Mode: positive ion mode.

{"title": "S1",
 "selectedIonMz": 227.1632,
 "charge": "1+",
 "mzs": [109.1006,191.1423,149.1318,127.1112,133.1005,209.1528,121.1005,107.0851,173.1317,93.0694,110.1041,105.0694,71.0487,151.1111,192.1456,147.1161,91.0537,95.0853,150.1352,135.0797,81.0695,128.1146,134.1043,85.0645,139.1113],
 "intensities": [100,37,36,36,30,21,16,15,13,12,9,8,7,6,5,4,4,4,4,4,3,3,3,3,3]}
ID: Ion C13H23O3+, likely [M+H]+ of C13H22O3; structure open. (p = 0.91). Eluted at 6.4 min.
Annotated peaks: 71.0487 C4H7O+; 91.0537 C7H7+; 93.0694 C7H9+; 95.0853 C7H11+; 105.0694 C8H9+; 107.0851 C8H11+; 109.1006 C8H13+; 127.1112 C8H15O+; 133.1005 C10H13+ loss of C3H10O3; 147.1161 C11H15+ loss of C2H8O3; 149.1318 C11H17+ loss of C2H6O3; 151.1111 C10H15O+ loss of C3H8O2; 173.1317 C13H17+ loss of 3 H2O; 191.1423 C13H19O+ loss of 2 H2O; 209.1528 C13H21O2+ loss of H2O

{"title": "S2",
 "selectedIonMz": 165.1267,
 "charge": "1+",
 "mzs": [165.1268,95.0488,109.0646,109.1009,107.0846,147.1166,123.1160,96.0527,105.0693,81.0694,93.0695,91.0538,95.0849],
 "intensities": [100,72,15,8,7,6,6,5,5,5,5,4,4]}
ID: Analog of Cashmeran (CC1C(C)(C)C2=C(C(=O)CCC2)C1(C)C); mass difference -42.0470, -C3H6. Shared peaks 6, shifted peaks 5. That gives C11H16O ([M+H]+). The scaffold is a hypothesis. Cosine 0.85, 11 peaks. Eluted at 6.6 min.
Annotated peaks: 81.0694 C6H9+ loss of C5H8O; 91.0538 C7H7+ loss of C4H10O; 93.0695 C7H9+ loss of C4H8O; 95.0488 C6H7O+ loss of C5H10; 95.0849 C7H11+ loss of C4H6O; 105.0693 C8H9+ loss of C3H8O; 107.0846 C8H11+ loss of C3H6O; 109.0646 C7H9O+ loss of C4H8; 109.1009 C8H13+ loss of C3H4O; 147.1166 C11H15+ loss of H2O; 165.1268 C11H17O+ precursor

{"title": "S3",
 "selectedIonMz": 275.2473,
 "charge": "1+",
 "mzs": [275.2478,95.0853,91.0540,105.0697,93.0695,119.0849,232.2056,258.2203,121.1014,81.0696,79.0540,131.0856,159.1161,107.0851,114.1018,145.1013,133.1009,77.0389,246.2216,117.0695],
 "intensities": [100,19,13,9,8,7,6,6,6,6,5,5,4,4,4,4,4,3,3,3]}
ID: Ion C18H31N2+, likely [M+H]+ of C18H30N2; structure open. (p = 0.86). Eluted at 6.6 min.
Ranked candidates for C18H30N2 [M+H]+: 9% 4,13-diazapentacyclo[9.7.1.12,6.015,19.010,20]icosane, C1CC2CNCC3C4CCCC5CNCC(C(C1)C23)C54; 5% CCC1(CN)C2CC(C3C4C=CC(C4)C32)C1(CC)CN; 86% other
Annotated peaks: 77.0389 C6H5+; 79.0540 C6H7+; 81.0696 C6H9+; 91.0540 C7H7+; 93.0695 C7H9+; 95.0853 C7H11+; 105.0697 C8H9+; 107.0851 C8H11+; 117.0695 C9H9+; 119.0849 C9H11+; 131.0856 C10H11+; 133.1009 C10H13+; 145.1013 C11H13+; 159.1161 C12H15+; 232.2056 C16H26N+ loss of C2H5N; 246.2216 C17H28N+ loss of CH3N; 258.2203 C18H28N+ loss of NH3; 275.2478 C18H31N2+ precursor

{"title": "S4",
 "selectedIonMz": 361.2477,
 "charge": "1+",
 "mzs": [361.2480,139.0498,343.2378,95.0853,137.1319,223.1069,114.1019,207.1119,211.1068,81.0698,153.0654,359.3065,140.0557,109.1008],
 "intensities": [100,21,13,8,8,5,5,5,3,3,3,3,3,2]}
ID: Composition C21H33N2O3+; not identified further. (p = 0.93). Eluted at 6.9 min.
Annotated peaks: 81.0698 C6H9+; 95.0853 C7H11+; 109.1008 C8H13+; 139.0498 C6H7N2O2+; 153.0654 C7H9N2O2+; 207.1119 C11H15N2O2+; 211.1068 C10H15N2O3+; 223.1069 C11H15N2O3+; 343.2378 C21H31N2O2+ loss of H2O; 361.2480 C21H33N2O3+ precursor

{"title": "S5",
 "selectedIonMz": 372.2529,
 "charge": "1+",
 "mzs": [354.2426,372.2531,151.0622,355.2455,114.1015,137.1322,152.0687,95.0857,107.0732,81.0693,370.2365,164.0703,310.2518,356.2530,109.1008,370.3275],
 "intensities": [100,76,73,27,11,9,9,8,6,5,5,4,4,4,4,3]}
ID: Tentative composition C23H34NO3+. (p = 0.64). Eluted at 7.2 min.
Annotated peaks: 81.0693 C6H9+; 95.0857 C7H11+; 164.0703 C9H10NO2+; 310.2518 C22H32N+ loss of CH2O3; 354.2426 C23H32NO2+ loss of H2O; 372.2531 C23H34NO3+ precursor

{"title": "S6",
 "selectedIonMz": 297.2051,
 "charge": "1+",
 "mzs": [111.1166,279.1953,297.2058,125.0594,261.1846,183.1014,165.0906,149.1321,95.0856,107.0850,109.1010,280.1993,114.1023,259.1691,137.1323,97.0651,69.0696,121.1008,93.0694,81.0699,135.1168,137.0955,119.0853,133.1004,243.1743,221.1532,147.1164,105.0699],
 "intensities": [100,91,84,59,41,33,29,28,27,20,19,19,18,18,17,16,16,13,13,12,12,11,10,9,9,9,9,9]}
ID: Composition C17H29O4+; not identified further. (p = 0.97). Eluted at 7.4 min.
Annotated peaks: 69.0696 C5H9+; 81.0699 C6H9+; 93.0694 C7H9+; 95.0856 C7H11+; 97.0651 C6H9O+; 105.0699 C8H9+; 107.0850 C8H11+; 109.1010 C8H13+; 111.1166 C8H15+; 119.0853 C9H11+; 125.0594 C7H9O2+; 133.1004 C10H13+; 135.1168 C10H15+; 137.0955 C9H13O+; 147.1164 C11H15+; 149.1321 C11H17+; 165.0906 C10H13O2+; 183.1014 C10H15O3+; 221.1532 C14H21O2+ loss of C3H8O2; 243.1743 C17H23O+ loss of 3 H2O; 261.1846 C17H25O2+ loss of 2 H2O; 279.1953 C17H27O3+ loss of H2O; 297.2058 C17H29O4+ precursor

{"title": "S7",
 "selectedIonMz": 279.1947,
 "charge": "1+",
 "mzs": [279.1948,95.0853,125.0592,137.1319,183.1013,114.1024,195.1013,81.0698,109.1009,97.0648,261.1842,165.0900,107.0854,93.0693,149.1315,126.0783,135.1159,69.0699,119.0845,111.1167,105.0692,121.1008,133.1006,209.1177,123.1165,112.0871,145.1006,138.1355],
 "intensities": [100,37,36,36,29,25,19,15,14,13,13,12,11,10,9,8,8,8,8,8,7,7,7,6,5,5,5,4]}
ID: Tentative composition C17H27O3+. (p = 0.88). Eluted at 7.5 min.
Annotated peaks: 69.0699 C5H9+; 81.0698 C6H9+; 93.0693 C7H9+; 95.0853 C7H11+; 97.0648 C6H9O+; 105.0692 C8H9+; 107.0854 C8H11+; 109.1009 C8H13+; 111.1167 C8H15+; 119.0845 C9H11+; 125.0592 C7H9O2+; 133.1006 C10H13+; 135.1159 C10H15+; 145.1006 C11H13+; 149.1315 C11H17+; 165.0900 C10H13O2+; 183.1013 C10H15O3+ loss of C7H12; 195.1013 C11H15O3+ loss of C6H12; 209.1177 C12H17O3+ loss of C5H10; 261.1842 C17H25O2+ loss of H2O; 279.1948 C17H27O3+ precursor

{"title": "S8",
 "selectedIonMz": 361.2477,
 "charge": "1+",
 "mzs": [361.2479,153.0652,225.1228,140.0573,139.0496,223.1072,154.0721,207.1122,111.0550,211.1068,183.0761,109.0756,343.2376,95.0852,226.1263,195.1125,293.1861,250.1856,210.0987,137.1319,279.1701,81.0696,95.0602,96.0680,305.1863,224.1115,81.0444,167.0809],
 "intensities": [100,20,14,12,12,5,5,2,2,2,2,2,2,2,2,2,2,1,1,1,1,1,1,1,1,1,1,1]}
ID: Ion C21H33N2O3+, likely [M+H]+ of C21H32N2O3; structure open. (p = 0.82). Eluted at 7.5 min.
Annotated peaks: 81.0696 C6H9+; 95.0602 C5H7N2+; 95.0852 C7H11+; 109.0756 C6H9N2+; 111.0550 C5H7N2O+; 139.0496 C6H7N2O2+; 153.0652 C7H9N2O2+; 183.0761 C8H11N2O3+; 195.1125 C10H15N2O2+; 207.1122 C11H15N2O2+; 211.1068 C10H15N2O3+; 223.1072 C11H15N2O3+; 225.1228 C11H17N2O3+; 279.1701 C15H23N2O3+ loss of C6H10; 293.1861 C16H25N2O3+ loss of C5H8; 305.1863 C17H25N2O3+ loss of C4H8; 343.2376 C21H31N2O2+ loss of H2O; 361.2479 C21H33N2O3+ precursor

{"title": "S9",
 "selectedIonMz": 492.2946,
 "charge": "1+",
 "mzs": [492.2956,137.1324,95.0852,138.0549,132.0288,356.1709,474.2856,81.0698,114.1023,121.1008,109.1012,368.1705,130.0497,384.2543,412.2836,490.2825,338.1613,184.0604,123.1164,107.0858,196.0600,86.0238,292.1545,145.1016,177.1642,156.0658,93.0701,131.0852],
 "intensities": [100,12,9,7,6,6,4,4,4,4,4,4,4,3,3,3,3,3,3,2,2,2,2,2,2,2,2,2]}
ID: Composition C27H42NO7+; not identified further. (p = 0.99). Eluted at 7.5 min.
Annotated peaks: 81.0698 C6H9+; 86.0238 C3H4NO2+; 93.0701 C7H9+; 95.0852 C7H11+; 107.0858 C8H11+; 109.1012 C8H13+; 130.0497 C5H8NO3+; 131.0852 C10H11+; 132.0288 C4H6NO4+; 138.0549 C7H8NO2+; 145.1016 C11H13+; 156.0658 C7H10NO3+; 177.1642 C13H21+; 184.0604 C8H10NO4+; 196.0600 C9H10NO4+; 292.1545 C16H22NO4+; 338.1613 C17H24NO6+; 356.1709 C17H26NO7+; 368.1705 C18H26NO7+; 384.2543 C24H34NO3+; 412.2836 C26H38NO3+ loss of CH4O4; 474.2856 C27H40NO6+ loss of H2O; 492.2956 C27H42NO7+ precursor

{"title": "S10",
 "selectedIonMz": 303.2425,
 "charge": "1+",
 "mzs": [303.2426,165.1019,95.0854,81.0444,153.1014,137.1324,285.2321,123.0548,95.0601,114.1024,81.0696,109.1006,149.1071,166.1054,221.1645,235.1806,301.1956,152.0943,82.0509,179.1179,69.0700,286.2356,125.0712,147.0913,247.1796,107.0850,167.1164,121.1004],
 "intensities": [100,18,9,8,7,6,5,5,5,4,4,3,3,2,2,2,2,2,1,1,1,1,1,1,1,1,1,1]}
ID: Ion C19H31N2O+, likely [M+H]+ of C19H30N2O; structure open. Likely class: Prenol lipids. (p = 0.84). Eluted at 7.6 min.
Annotated peaks: 69.0700 C5H9+; 81.0444 C4H5N2+; 81.0696 C6H9+; 95.0601 C5H7N2+; 95.0854 C7H11+; 107.0850 C8H11+; 109.1006 C8H13+; 123.0548 C6H7N2O+; 125.0712 C6H9N2O+; 147.0913 C9H11N2+; 149.1071 C9H13N2+; 153.1014 C8H13N2O+; 165.1019 C9H13N2O+; 179.1179 C10H15N2O+; 221.1645 C13H21N2O+ loss of C6H10; 235.1806 C14H23N2O+ loss of C5H8; 247.1796 C15H23N2O+ loss of C4H8; 285.2321 C19H29N2+ loss of H2O; 303.2426 C19H31N2O+ precursor

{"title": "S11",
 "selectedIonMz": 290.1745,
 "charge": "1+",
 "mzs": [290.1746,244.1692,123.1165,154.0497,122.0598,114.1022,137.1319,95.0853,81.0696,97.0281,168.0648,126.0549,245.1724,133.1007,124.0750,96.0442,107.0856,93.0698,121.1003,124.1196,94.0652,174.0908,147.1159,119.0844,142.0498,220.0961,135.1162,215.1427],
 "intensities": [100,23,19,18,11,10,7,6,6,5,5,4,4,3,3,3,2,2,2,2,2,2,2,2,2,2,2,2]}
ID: Composition C17H24NO3+; not identified further. (p = 1.00). Eluted at 7.6 min.
Annotated peaks: 81.0696 C6H9+; 93.0698 C7H9+; 94.0652 C6H8N+; 95.0853 C7H11+; 96.0442 C5H6NO+; 97.0281 C5H5O2+; 107.0856 C8H11+; 119.0844 C9H11+; 122.0598 C7H8NO+; 124.0750 C7H10NO+; 126.0549 C6H8NO2+; 133.1007 C10H13+; 135.1162 C10H15+; 142.0498 C6H8NO3+; 147.1159 C11H15+; 154.0497 C7H8NO3+; 168.0648 C8H10NO3+; 174.0908 C11H12NO+; 215.1427 C15H19O+ loss of C2H5NO2; 220.0961 C12H14NO3+ loss of C5H10; 244.1692 C16H22NO+ loss of CH2O2; 290.1746 C17H24NO3+ precursor

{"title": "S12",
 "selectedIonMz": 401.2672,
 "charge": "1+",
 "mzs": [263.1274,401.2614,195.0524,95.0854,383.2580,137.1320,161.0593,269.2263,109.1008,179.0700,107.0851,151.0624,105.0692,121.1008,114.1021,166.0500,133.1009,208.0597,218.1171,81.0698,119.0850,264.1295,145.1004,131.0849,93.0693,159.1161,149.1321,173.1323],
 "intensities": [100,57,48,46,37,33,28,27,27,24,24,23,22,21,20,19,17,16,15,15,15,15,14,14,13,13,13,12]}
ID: Composition C25H37O4+; not identified further. Likely class: Prenol lipids. (p = 0.99). Eluted at 7.7 min.
Annotated peaks: 81.0698 C6H9+; 93.0693 C7H9+; 95.0854 C7H11+; 105.0692 C8H9+; 107.0851 C8H11+; 109.1008 C8H13+; 119.0850 C9H11+; 131.0849 C10H11+; 133.1009 C10H13+; 145.1004 C11H13+; 149.1321 C11H17+; 159.1161 C12H15+; 161.0593 C10H9O2+; 173.1323 C13H17+; 179.0700 C10H11O3+; 263.1274 C15H19O4+; 269.2263 C20H29+; 383.2580 C25H35O3+ loss of H2O

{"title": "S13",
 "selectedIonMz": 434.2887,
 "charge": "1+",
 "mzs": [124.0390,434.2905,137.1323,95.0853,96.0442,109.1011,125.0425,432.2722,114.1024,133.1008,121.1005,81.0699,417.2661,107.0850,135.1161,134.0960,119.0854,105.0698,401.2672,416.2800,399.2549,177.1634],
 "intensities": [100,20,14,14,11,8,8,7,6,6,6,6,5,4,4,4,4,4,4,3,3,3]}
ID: Composition C25H40NO5+; not identified further. (p = 0.99). Eluted at 7.7 min.
Annotated peaks: 81.0699 C6H9+; 95.0853 C7H11+; 96.0442 C5H6NO+; 107.0850 C8H11+; 109.1011 C8H13+; 119.0854 C9H11+; 124.0390 C6H6NO2+; 133.1008 C10H13+; 134.0960 C9H12N+; 135.1161 C10H15+; 417.2661 C25H37O5+ loss of NH3; 434.2905 C25H40NO5+ precursor

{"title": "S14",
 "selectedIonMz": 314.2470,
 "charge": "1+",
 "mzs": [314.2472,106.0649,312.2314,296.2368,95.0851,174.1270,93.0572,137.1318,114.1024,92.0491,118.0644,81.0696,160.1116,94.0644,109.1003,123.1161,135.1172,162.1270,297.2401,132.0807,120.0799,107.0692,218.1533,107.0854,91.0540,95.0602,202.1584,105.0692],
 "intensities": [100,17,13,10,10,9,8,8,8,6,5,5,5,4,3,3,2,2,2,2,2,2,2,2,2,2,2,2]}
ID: Composition C21H32NO+; not identified further. (p = 0.99). Eluted at 7.8 min.
Annotated peaks: 81.0696 C6H9+; 91.0540 C7H7+; 92.0491 C6H6N+; 94.0644 C6H8N+; 95.0851 C7H11+; 105.0692 C8H9+; 106.0649 C7H8N+; 107.0854 C8H11+; 109.1003 C8H13+; 118.0644 C8H8N+; 120.0799 C8H10N+; 132.0807 C9H10N+; 135.1172 C10H15+; 160.1116 C11H14N+; 162.1270 C11H16N+; 174.1270 C12H16N+; 202.1584 C14H20N+; 218.1533 C14H20NO+ loss of C7H12; 296.2368 C21H30N+ loss of H2O; 314.2472 C21H32NO+ precursor

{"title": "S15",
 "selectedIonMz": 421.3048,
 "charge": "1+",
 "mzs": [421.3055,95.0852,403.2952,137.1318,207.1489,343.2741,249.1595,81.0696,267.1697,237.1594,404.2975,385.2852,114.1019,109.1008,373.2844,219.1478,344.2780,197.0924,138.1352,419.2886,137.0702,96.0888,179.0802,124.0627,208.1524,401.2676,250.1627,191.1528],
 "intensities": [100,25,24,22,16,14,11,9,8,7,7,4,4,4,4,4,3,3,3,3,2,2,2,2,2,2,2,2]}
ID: Ion C24H41N2O4+, likely [M+H]+ of C24H40N2O4; structure open. (p = 0.78). Eluted at 7.8 min.
Annotated peaks: 81.0696 C6H9+; 95.0852 C7H11+; 109.1008 C8H13+; 137.0702 C7H9N2O+; 179.0802 C9H11N2O2+; 191.1528 C12H19N2+; 197.0924 C9H13N2O3+; 207.1489 C12H19N2O+; 219.1478 C13H19N2O+; 237.1594 C13H21N2O2+; 249.1595 C14H21N2O2+; 267.1697 C14H23N2O3+; 343.2741 C22H35N2O+ loss of C2H6O3; 373.2844 C23H37N2O2+ loss of CH4O2; 385.2852 C24H37N2O2+ loss of 2 H2O; 403.2952 C24H39N2O3+ loss of H2O; 421.3055 C24H41N2O4+ precursor

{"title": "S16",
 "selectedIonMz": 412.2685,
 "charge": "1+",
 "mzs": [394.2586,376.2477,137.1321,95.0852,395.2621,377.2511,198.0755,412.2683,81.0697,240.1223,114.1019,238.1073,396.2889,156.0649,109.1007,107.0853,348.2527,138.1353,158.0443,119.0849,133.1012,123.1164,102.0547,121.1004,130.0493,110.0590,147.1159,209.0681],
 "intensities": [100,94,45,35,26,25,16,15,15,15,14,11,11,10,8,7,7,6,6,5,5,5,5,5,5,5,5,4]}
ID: Ion C22H38NO6+, likely [M+H]+ of C22H37NO6; structure open. (p = 0.72). Eluted at 7.8 min.
Annotated peaks: 81.0697 C6H9+; 95.0852 C7H11+; 102.0547 C4H8NO2+; 107.0853 C8H11+; 109.1007 C8H13+; 110.0590 C6H8NO+; 119.0849 C9H11+; 130.0493 C5H8NO3+; 133.1012 C10H13+; 147.1159 C11H15+; 156.0649 C7H10NO3+; 158.0443 C6H8NO4+; 198.0755 C9H12NO4+; 238.1073 C12H16NO4+; 240.1223 C12H18NO4+; 348.2527 C21H34NO3+ loss of CH2O2 + H2O; 376.2477 C22H34NO4+ loss of 2 H2O; 394.2586 C22H36NO5+ loss of H2O; 412.2683 C22H38NO6+ precursor

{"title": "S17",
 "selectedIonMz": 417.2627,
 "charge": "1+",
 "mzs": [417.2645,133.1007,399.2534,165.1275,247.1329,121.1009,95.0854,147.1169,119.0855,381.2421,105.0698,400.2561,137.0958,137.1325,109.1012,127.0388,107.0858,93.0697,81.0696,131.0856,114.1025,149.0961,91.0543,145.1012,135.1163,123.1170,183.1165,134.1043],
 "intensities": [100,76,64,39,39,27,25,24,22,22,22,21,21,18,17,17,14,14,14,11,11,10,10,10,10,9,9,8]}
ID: Composition C25H37O5+; not identified further. (p = 1.00). Eluted at 7.8 min.
Annotated peaks: 81.0696 C6H9+; 91.0543 C7H7+; 93.0697 C7H9+; 95.0854 C7H11+; 105.0698 C8H9+; 107.0858 C8H11+; 109.1012 C8H13+; 119.0855 C9H11+; 127.0388 C6H7O3+; 131.0856 C10H11+; 133.1007 C10H13+; 135.1163 C10H15+; 137.0958 C9H13O+; 145.1012 C11H13+; 147.1169 C11H15+; 149.0961 C10H13O+; 165.1275 C11H17O+; 183.1165 C14H15+; 247.1329 C15H19O3+; 381.2421 C25H33O3+ loss of 2 H2O; 399.2534 C25H35O4+ loss of H2O; 417.2645 C25H37O5+ precursor

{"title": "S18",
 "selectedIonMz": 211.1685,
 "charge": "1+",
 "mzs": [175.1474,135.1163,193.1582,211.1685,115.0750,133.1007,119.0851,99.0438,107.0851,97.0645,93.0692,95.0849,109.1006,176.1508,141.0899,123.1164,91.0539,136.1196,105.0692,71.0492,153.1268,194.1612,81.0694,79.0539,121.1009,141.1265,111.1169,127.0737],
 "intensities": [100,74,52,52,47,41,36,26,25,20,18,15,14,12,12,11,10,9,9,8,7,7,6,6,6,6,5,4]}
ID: Ion C13H23O2+, likely [M+H]+ of C13H22O2; structure open. (p = 0.90). Eluted at 7.9 min.
Annotated peaks: 71.0492 C4H7O+; 79.0539 C6H7+; 81.0694 C6H9+; 91.0539 C7H7+; 93.0692 C7H9+; 95.0849 C7H11+; 97.0645 C6H9O+; 99.0438 C5H7O2+; 105.0692 C8H9+; 107.0851 C8H11+; 109.1006 C8H13+; 111.1169 C8H15+; 115.0750 C6H11O2+ loss of C7H12; 133.1007 C10H13+ loss of C3H10O2; 135.1163 C10H15+ loss of C3H8O2; 141.0899 C8H13O2+ loss of C5H10; 141.1265 C9H17O+ loss of C4H6O; 153.1268 C10H17O+ loss of C3H6O; 175.1474 C13H19+ loss of 2 H2O; 193.1582 C13H21O+ loss of H2O; 211.1685 C13H23O2+ precursor

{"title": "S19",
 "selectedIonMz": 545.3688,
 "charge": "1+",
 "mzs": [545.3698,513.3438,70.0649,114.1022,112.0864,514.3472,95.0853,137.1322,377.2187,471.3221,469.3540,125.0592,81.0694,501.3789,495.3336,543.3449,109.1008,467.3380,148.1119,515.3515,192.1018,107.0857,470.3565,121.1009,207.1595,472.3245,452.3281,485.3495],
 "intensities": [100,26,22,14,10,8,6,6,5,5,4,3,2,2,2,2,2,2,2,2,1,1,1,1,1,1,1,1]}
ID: Ion C30H49N4O5+, likely [M+H]+ of C30H48N4O5; structure open. (p = 0.90). Eluted at 8.0 min.
Annotated peaks: 70.0649 C4H8N+; 81.0694 C6H9+; 95.0853 C7H11+; 107.0857 C8H11+; 109.1008 C8H13+; 112.0864 C5H10N3+; 114.1022 C5H12N3+; 125.0592 C7H9O2+; 148.1119 C10H14N+; 192.1018 C11H14NO2+; 377.2187 C19H29N4O4+; 452.3281 C28H42N3O2+ loss of C2H7NO3; 467.3380 C28H43N4O2+ loss of C2H6O3; 469.3540 C28H45N4O2+ loss of C2H4O3; 471.3221 C28H43N2O4+ loss of C2H6N2O; 485.3495 C28H45N4O3+ loss of C2H4O2; 495.3336 C29H43N4O3+ loss of CH6O2; 501.3789 C29H49N4O3+ loss of CO2; 513.3438 C29H45N4O4+ loss of CH4O; 545.3698 C30H49N4O5+ precursor

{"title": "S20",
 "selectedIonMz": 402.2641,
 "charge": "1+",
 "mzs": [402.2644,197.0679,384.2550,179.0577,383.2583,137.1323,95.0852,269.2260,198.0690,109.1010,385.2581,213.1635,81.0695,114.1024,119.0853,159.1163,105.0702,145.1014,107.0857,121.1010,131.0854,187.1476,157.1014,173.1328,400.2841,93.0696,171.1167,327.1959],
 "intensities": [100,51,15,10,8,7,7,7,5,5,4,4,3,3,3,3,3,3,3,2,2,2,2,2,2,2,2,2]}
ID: Ion C24H36NO4+; neutral C24H35NO4, RDBE 8; structure open. Eluted at 8.1 min.
Annotated peaks: 81.0695 C6H9+; 95.0852 C7H11+; 105.0702 C8H9+; 107.0857 C8H11+; 109.1010 C8H13+; 119.0853 C9H11+; 131.0854 C10H11+; 145.1014 C11H13+; 157.1014 C12H13+; 159.1163 C12H15+; 187.1476 C14H19+; 213.1635 C16H21+; 269.2260 C20H29+; 384.2550 C24H34NO3+ loss of H2O; 402.2644 C24H36NO4+ precursor

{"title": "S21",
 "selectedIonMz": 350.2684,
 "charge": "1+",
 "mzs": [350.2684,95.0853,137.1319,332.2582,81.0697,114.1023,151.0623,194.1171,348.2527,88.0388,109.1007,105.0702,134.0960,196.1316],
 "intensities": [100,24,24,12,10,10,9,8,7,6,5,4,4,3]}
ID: Ion C21H36NO3+, likely [M+H]+ of C21H35NO3; structure open. (p = 0.71). Eluted at 8.1 min.
Annotated peaks: 81.0697 C6H9+; 88.0388 C3H6NO2+; 95.0853 C7H11+; 105.0702 C8H9+; 109.1007 C8H13+; 134.0960 C9H12N+; 194.1171 C11H16NO2+; 196.1316 C11H18NO2+; 332.2582 C21H34NO2+ loss of H2O; 350.2684 C21H36NO3+ precursor

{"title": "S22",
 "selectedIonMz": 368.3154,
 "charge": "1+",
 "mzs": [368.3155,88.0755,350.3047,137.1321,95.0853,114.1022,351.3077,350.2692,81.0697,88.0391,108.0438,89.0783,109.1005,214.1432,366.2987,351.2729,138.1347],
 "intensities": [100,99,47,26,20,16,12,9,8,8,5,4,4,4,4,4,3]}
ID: Ion C22H42NO3+, likely [M+H]+ of C22H41NO3; structure open. (p = 0.92). Eluted at 8.2 min.
Annotated peaks: 81.0697 C6H9+; 88.0391 C3H6NO2+; 88.0755 C4H10NO+; 95.0853 C7H11+; 108.0438 C6H6NO+; 109.1005 C8H13+; 214.1432 C11H20NO3+; 350.3047 C22H40NO2+ loss of H2O; 368.3155 C22H42NO3+ precursor

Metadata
Sample origin: Dictyonella (sponge)
Study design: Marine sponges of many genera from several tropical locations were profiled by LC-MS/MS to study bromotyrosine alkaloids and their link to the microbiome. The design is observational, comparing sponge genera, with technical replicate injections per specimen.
Extract: dichloromethane-methanol (1:1)
Material: frozen sponge tissue
Method: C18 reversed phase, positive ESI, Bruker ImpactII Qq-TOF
Setting: Solomon Islands
Dataset: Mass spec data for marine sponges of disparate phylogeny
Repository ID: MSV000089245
